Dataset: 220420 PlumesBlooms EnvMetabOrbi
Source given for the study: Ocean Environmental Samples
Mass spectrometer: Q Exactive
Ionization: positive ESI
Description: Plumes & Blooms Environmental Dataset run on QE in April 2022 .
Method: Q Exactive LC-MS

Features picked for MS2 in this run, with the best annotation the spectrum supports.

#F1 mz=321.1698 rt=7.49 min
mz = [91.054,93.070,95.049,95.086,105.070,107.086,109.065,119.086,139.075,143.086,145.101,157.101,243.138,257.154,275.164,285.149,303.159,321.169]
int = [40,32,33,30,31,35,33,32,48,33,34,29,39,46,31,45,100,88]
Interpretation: Likely formula C18H24O5 ([M+H]+, ion C18H25O5+).
Assigned peaks: 321.169: C18H25O5+ (precursor) | 303.159: C18H23O4+ loss of H2O | 285.149: C18H21O3+ loss of 2 H2O | 275.164: C17H23O3+ loss of CH2O2 | 257.154: C17H21O2+ loss of CH2O2 + H2O | 243.138: C16H19O2+ loss of C2H6O3 | 157.101: C12H13+ | 145.101: C11H13+ | 143.086: C11H11+ | 139.075: C8H11O2+ | 119.086: C9H11+ | 109.065: C7H9O+ | 107.086: C8H11+ | 105.070: C8H9+ | 95.086: C7H11+ | 95.049: C6H7O+ | 93.070: C7H9+ | 91.054: C7H7+

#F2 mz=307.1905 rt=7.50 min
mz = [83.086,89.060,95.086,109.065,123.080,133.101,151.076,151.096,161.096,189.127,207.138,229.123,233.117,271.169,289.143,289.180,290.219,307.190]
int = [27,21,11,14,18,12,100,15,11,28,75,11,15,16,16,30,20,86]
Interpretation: The ion is C18H27O4+.
Assigned peaks: 307.190: C18H27O4+ (precursor) | 289.180: C18H25O3+ loss of H2O | 271.169: C18H23O2+ loss of 2 H2O | 233.117: C14H17O3+ loss of C4H10O | 229.123: C15H17O2+ loss of C3H10O2 | 207.138: C13H19O2+ | 189.127: C13H17O+ | 161.096: C11H13O+ | 151.096: C6H15O4+ | 151.076: C9H11O2+ | 133.101: C10H13+ | 123.080: C8H11O+ | 109.065: C7H9O+ | 95.086: C7H11+ | 83.086: C6H11+

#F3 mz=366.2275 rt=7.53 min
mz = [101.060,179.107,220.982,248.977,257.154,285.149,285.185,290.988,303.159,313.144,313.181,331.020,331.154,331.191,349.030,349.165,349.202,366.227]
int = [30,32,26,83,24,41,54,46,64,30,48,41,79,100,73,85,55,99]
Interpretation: Likely formula C20H28O5 ([M+NH4]+, ion C20H32NO5+).
Assigned peaks: 366.227: C20H32NO5+ (precursor) | 349.202: C20H29O5+ loss of NH3 | 331.191: C20H27O4+ loss of H2O + NH3 | 313.181: C20H25O3+ loss of 2 H2O + NH3 | 303.159: C18H23O4+ loss of C2H9NO | 285.185: C19H25O2+ loss of CH7NO3 | 285.149: C18H21O3+ loss of C2H11NO2 | 257.154: C17H21O2+ | 179.107: C11H15O2+ | 101.060: C5H9O2+
